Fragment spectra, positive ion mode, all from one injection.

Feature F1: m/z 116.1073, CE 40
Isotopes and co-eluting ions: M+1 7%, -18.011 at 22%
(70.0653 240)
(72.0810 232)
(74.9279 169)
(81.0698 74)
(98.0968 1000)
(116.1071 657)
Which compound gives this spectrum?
Ion formula C6H14NO+; adduct and structure open. (p = 1.00). Elutes at 265 s.
Peak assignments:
70.0653 C4H8N+
72.0810 C4H10N+
81.0698 C6H9+
98.0968 C6H12N+
116.1071 precursor

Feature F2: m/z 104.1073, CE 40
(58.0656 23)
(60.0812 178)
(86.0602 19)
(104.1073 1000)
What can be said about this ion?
Ion formula C5H14NO+; adduct and structure open. Likely class: Organonitrogen compounds. May be an in-source fragment. (p = 1.00). Elutes at 262 s.
Peak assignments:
58.0656 C3H8N+
60.0812 C3H10N+
104.1073 precursor

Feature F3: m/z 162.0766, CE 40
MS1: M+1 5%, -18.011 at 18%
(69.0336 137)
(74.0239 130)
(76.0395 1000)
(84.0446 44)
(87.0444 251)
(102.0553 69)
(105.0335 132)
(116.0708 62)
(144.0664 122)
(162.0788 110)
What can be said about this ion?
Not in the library, but it fragments like 3-hydroxybutyroyl alanine (CC(O)CC(=O)NC(C)C(=O)O) offset by -14.0157 = -CH2. So [M+H]+ of C6H11NO4. Likely change: one CH2 fewer (demethylated form or lower homolog). The link is tentative. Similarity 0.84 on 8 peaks. Elutes at 260 s.
Peak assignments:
69.0336 C4H5O+
74.0239 C2H4NO2+
76.0395 C2H6NO2+
84.0446 C4H6NO+
87.0444 C4H7O2+
102.0553 C4H8NO2+
116.0708 C5H10NO2+
144.0664 C6H10NO3+

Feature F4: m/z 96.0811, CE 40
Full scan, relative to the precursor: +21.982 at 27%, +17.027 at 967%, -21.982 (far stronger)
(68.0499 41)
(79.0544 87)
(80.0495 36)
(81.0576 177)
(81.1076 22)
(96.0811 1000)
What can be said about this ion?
Ion formula C6H10N+; adduct and structure open. (p = 1.00). Elutes at 268 s.
Peak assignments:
68.0499 C4H6N+
79.0544 C6H7+
80.0495 C5H6N+
96.0811 precursor

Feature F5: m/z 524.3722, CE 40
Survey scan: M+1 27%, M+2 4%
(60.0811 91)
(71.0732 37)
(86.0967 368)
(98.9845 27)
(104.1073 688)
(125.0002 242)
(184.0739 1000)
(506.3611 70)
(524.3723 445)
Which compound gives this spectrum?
[M+H]+ of LPC 18:0, C26H54NO7P (rule-based lipid annotation). Elutes at 262 s.
Peak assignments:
60.0811 C3H10N+
86.0967 C5H12N+
104.1073 C5H14NO+
125.0002 C2H6O4P+
184.0739 C5H15NO4P+
506.3611 C26H53NO6P+
524.3723 precursor

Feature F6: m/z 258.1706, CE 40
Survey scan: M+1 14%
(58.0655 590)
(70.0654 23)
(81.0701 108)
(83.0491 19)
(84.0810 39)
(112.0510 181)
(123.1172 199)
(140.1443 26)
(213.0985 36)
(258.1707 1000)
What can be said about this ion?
Ion C13H24NO4+, likely [M+H]+ of C13H23NO4; structure open. (p = 0.96). Elutes at 263 s.
Chance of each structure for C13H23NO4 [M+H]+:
0.39 4-oxo-4-(2,2,6,6-tetramethylpiperidin-4-yl)oxybutanoic acid, CC1(C)CC(OC(=O)CCC(=O)O)CC(C)(C)N1
0.07 COC(=O)CC(=O)OC1CC(C)(C)NC(C)(C)C1
0.54 something else
Peak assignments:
58.0655 C3H8N+
81.0701 C6H9+
84.0810 C5H10N+
123.1172 C9H15+
140.1443 C9H18N+
258.1707 precursor

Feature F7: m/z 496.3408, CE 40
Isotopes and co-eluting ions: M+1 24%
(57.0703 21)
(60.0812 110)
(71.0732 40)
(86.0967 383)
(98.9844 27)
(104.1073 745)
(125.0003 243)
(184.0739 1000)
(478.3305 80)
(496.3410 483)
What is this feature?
Fragments are those of a lysophosphatidylcholine. Mass fits LPC 16:0, C24H50NO7P, as [M+H]+. Elutes at 263 s.
Peak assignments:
60.0812 C3H10N+
86.0967 C5H12N+
104.1073 C5H14NO+
125.0003 C2H6O4P+
184.0739 C5H15NO4P+
478.3305 C24H49NO6P+
496.3410 precursor

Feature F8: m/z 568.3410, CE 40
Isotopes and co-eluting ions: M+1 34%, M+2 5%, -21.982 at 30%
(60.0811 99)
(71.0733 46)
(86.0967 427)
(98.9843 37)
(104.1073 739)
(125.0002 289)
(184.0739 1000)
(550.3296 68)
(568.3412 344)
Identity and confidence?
Fragments are those of a lysophosphatidylcholine. Mass fits LPC 22:6, C30H50NO7P, as [M+H]+. Elutes at 269 s.
Peak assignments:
60.0811 C3H10N+
86.0967 C5H12N+
104.1073 C5H14NO+
125.0002 C2H6O4P+
184.0739 C5H15NO4P+
550.3296 C30H49NO6P+
568.3412 precursor

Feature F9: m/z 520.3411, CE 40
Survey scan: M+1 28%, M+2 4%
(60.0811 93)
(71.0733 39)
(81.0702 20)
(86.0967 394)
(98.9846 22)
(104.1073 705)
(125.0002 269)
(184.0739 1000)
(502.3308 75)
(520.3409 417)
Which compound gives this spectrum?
Fragments are those of a lysophosphatidylcholine. Mass fits LPC 18:2, C26H50NO7P, as [M+H]+. Elutes at 265 s.
Peak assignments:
60.0811 C3H10N+
86.0967 C5H12N+
104.1073 C5H14NO+
125.0002 C2H6O4P+
184.0739 C5H15NO4P+
502.3308 C26H49NO6P+
520.3409 precursor

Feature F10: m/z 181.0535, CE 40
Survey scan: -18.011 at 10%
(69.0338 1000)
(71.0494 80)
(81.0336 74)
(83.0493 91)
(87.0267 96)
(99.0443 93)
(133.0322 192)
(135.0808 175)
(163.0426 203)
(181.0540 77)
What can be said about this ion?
Ion C6H13O4S+, likely [M+H]+ of C6H12O4S; structure open. (p = 0.83). Elutes at 266 s.
Chance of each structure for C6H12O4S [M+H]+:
0.07 C[S+]([O-])C=CC(O)C(O)CO (in silico)
0.04 5-(hydroxymethyl)-3-methylsulfanyloxolane-2,4-diol, CSC1C(O)OC(CO)C1O
0.03 2-(hydroxymethyl)-4-methylsulfanyloxolane-3,4-diol, CSC1(O)COC(CO)C1O
0.86 something else
Peak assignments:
69.0338 C4H5O+
71.0494 C4H7O+
81.0336 C5H5O+
83.0493 C5H7O+
87.0267 C4H7S+
99.0443 C5H7O2+
133.0322 C5H9O2S+
163.0426 C6H11O3S+
181.0540 precursor

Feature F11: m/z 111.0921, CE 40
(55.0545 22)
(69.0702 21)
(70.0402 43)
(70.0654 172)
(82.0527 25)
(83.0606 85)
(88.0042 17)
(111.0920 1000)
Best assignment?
Ion formula C6H11N2+; adduct and structure open. (p = 1.00). Elutes at 264 s.
Peak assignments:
55.0545 C4H7+
69.0702 C5H9+
70.0654 C4H8N+
83.0606 C4H7N2+
111.0920 precursor

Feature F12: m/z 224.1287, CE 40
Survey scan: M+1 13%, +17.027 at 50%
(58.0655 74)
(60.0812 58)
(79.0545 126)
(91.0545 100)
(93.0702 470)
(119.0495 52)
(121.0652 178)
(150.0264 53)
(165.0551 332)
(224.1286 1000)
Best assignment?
Ion formula C12H18NO3+; adduct and structure open. (p = 1.00). Elutes at 266 s.
Chance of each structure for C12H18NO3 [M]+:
0.10 tyrosine betaine, C[N+](C)(C)C(Cc1ccc(O)cc1)C(=O)O
0.05 C[N+](C)(C)CC(OC(=O)O)c1ccccc1 (in silico)
0.85 something else
Peak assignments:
58.0655 C3H8N+
60.0812 C3H10N+
79.0545 C6H7+
91.0545 C7H7+
93.0702 C7H9+
119.0495 C8H7O+
121.0652 C8H9O+
165.0551 C9H9O3+
224.1286 precursor

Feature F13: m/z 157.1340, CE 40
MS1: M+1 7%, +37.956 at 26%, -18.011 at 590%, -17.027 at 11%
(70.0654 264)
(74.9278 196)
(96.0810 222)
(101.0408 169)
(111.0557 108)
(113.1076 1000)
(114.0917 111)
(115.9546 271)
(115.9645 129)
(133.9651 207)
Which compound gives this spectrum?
Ion formula C8H17N2O+; adduct and structure open. (p = 0.95). Elutes at 266 s.
Peak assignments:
70.0654 C4H8N+
96.0810 C6H10N+
113.1076 C6H13N2+
114.0917 C6H12NO+

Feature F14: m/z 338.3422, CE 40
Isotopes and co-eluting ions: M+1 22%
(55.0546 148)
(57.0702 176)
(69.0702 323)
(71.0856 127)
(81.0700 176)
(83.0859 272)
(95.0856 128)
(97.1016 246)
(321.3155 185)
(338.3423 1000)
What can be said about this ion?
[M+H]+ of FA 22:1 amide, C22H43NO; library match, given at the level the spectrum supports. Compound class: fatty acid amide. Elutes at 261 s.
Peak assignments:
55.0546 C4H7+
57.0702 C4H9+
69.0702 C5H9+
71.0856 C5H11+
81.0700 C6H9+
83.0859 C6H11+
95.0856 C7H11+
97.1016 C7H13+
321.3155 C22H41O+
338.3423 precursor

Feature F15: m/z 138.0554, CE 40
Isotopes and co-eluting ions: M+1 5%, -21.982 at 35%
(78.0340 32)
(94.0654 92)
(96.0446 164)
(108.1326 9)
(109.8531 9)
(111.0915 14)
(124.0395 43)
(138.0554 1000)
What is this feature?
Ion formula C7H8NO2+; adduct and structure open. Likely class: Pyridines and derivatives. (p = 1.00). Elutes at 265 s.
Peak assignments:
78.0340 C5H4N+
94.0654 C6H8N+
96.0446 C5H6NO+
124.0395 C6H6NO2+
138.0554 precursor

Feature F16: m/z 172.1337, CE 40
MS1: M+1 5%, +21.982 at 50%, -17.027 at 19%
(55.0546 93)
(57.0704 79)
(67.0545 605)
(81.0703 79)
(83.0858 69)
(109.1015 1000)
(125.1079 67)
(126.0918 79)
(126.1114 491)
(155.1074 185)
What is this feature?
Ion formula C9H18NO2+; adduct and structure open. (p = 1.00). Elutes at 263 s.
Peak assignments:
55.0546 C4H7+
57.0704 C4H9+
67.0545 C5H7+
81.0703 C6H9+
83.0858 C6H11+
109.1015 C8H13+
155.1074 C9H15O2+

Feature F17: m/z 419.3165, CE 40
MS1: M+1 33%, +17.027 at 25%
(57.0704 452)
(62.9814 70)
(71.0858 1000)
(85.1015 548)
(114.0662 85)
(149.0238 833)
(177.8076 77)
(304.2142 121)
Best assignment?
Ion formula C26H43O4+; adduct and structure open. Likely class: Benzene and substituted derivatives. (p = 1.00). Elutes at 259 s.
Peak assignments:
57.0704 C4H9+
71.0858 C5H11+
85.1015 C6H13+
149.0238 C8H5O3+

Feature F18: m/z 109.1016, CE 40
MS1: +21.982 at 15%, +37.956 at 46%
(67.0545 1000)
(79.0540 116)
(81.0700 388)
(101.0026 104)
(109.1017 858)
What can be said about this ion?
Ion formula C8H13+; adduct and structure open. May be an in-source fragment. (p = 1.00). Elutes at 260 s.
Peak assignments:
67.0545 C5H7+
79.0540 C6H7+
81.0700 C6H9+
109.1017 precursor

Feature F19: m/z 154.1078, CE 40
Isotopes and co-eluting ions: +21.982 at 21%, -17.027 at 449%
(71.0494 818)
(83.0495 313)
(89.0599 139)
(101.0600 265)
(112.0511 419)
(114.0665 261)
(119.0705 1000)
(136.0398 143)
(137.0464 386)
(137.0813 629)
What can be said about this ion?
Ion formula C5H16NO4+; adduct and structure open. This ion alone may not settle the call. (p = 0.98). Elutes at 260 s.
Peak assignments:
71.0494 C4H7O+
83.0495 C5H7O+
89.0599 C4H9O2+
101.0600 C5H9O2+
119.0705 C5H11O3+
137.0813 C5H13O4+

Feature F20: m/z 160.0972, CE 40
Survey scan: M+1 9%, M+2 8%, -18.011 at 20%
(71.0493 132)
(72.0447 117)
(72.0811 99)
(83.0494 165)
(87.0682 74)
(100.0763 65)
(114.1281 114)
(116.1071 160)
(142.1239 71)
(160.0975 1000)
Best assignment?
Ion C7H14NO3+, likely [M+H]+ of C7H13NO3; structure open. (p = 0.82). Elutes at 269 s.
Peak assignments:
71.0493 C4H7O+
72.0447 C3H6NO+
72.0811 C4H10N+
83.0494 C5H7O+
100.0763 C5H10NO+
116.1071 C6H14NO+
160.0975 precursor

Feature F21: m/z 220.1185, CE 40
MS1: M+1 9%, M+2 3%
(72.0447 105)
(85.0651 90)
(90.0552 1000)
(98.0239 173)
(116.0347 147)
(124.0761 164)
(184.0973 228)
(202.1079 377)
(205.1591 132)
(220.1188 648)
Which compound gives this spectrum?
Neutral formula C9H17NO5 ([M+H]+); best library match pantothenic acid, SMILES CC(C)(CO)C(O)C(=O)NCCC(=O)O. Compound class: Organooxygen compounds. Elutes at 270 s.
Peak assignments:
72.0447 C3H6NO+
85.0651 C5H9O+
90.0552 C3H8NO2+
98.0239 C4H4NO2+
116.0347 C4H6NO3+ from *C(=O)NCCC(=O)O
124.0761 C7H10NO+
184.0973 C9H14NO3+
202.1079 C9H16NO4+
220.1188 precursor

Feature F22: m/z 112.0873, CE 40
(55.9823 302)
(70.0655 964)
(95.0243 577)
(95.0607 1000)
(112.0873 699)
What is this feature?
Ion formula C5H10N3+; adduct and structure open. May be an in-source fragment. (p = 1.00). Elutes at 263 s.
Peak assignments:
70.0655 C4H8N+
95.0607 C5H7N2+
112.0873 precursor

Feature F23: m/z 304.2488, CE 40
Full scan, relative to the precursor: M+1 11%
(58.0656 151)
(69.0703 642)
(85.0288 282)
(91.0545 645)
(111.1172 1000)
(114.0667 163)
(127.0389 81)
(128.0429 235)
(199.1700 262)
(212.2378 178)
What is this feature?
Ion formula C16H34NO4+; adduct and structure open. (p = 0.99). Elutes at 261 s.
Peak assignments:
69.0703 C5H9+
85.0288 C4H5O2+
91.0545 C7H7+
111.1172 C8H15+
127.0389 C6H7O3+
199.1700 C12H23O2+
212.2378 C14H30N+

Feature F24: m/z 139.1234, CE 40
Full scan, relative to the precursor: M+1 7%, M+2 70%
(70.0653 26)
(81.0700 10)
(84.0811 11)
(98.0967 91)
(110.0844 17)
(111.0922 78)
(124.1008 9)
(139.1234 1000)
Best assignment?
Ion formula C8H15N2+; adduct and structure open. (p = 1.00). Elutes at 262 s.
Peak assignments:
70.0653 C4H8N+
81.0700 C6H9+
84.0811 C5H10N+
98.0967 C6H12N+
111.0922 C6H11N2+
139.1234 precursor

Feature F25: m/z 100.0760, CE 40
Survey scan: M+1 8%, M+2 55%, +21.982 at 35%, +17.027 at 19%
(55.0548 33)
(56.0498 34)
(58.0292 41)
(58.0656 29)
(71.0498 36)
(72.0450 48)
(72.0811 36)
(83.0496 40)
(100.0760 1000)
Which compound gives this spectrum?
Ion formula C5H10NO+; adduct and structure open. (p = 0.99). Elutes at 270 s.
Peak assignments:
55.0548 C4H7+
56.0498 C3H6N+
58.0292 C2H4NO+
58.0656 C3H8N+
71.0498 C4H7O+
72.0450 C3H6NO+
72.0811 C4H10N+
83.0496 C5H7O+
100.0760 precursor

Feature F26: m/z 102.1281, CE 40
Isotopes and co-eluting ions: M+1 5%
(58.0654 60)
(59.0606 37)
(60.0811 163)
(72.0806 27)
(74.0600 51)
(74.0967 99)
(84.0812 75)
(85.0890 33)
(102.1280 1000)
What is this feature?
Ion formula C6H16N+; adduct and structure open. Likely class: Organonitrogen compounds. (p = 0.99). Elutes at 265 s.
Peak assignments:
58.0654 C3H8N+
60.0811 C3H10N+
72.0806 C4H10N+
74.0967 C4H12N+
102.1280 precursor

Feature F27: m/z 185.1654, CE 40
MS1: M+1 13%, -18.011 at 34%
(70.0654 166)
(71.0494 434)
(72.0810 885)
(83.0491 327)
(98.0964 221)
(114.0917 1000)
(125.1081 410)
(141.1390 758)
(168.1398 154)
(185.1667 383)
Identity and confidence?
Ion formula C10H21N2O+; adduct and structure open. (p = 0.95). Elutes at 270 s.
Peak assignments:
70.0654 C4H8N+
71.0494 C4H7O+
72.0810 C4H10N+
83.0491 C5H7O+
98.0964 C6H12N+
114.0917 C6H12NO+
125.1081 C7H13N2+
141.1390 C8H17N2+
185.1667 precursor

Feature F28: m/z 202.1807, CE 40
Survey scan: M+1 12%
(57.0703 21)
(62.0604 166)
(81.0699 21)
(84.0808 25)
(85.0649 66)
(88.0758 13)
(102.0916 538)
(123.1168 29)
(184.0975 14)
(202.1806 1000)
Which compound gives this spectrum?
4-Hydroxy-1-(2-hydroxyethyl)-2,2,6,6-tetramethylpiperidine, C11H23NO2, [M+H]+, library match (level 2). SMILES CC1(C)CC(O)CC(C)(C)N1CCO. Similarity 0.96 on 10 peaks. Elutes at 263 s.
Peak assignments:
62.0604 C2H8NO+
81.0699 C6H9+
84.0808 C5H10N+ tetrahydropyridinium (piperidine type)
85.0649 C5H9O+
88.0758 C4H10NO+
102.0916 C5H12NO+
123.1168 C9H15+
202.1806 precursor

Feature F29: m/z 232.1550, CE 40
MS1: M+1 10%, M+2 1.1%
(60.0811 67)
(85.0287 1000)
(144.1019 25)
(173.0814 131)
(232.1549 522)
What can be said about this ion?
CAR 4:0, C11H22NO4, [M]+ (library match). (acylcarnitine). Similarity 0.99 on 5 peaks. Elutes at 260 s.
Peak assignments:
60.0811 C3H10N+
85.0287 C4H5O2+
144.1019 C7H14NO2+
173.0814 C8H13O4+
232.1549 precursor

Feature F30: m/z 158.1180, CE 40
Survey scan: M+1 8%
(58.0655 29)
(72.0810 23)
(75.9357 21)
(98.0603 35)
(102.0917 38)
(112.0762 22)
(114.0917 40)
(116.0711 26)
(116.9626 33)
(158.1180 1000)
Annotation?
Ion formula C8H16NO2+; adduct and structure open. (p = 0.98). Elutes at 266 s.
Peak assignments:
58.0655 C3H8N+
72.0810 C4H10N+
98.0603 C5H8NO+
102.0917 C5H12NO+
112.0762 C6H10NO+
114.0917 C6H12NO+
116.0711 C5H10NO2+
158.1180 precursor

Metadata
Acquired on: Thermo Q Exactive HF-X Orbitrap
Run type: pooled QC
Method: positive ion data-dependent MS/MS
This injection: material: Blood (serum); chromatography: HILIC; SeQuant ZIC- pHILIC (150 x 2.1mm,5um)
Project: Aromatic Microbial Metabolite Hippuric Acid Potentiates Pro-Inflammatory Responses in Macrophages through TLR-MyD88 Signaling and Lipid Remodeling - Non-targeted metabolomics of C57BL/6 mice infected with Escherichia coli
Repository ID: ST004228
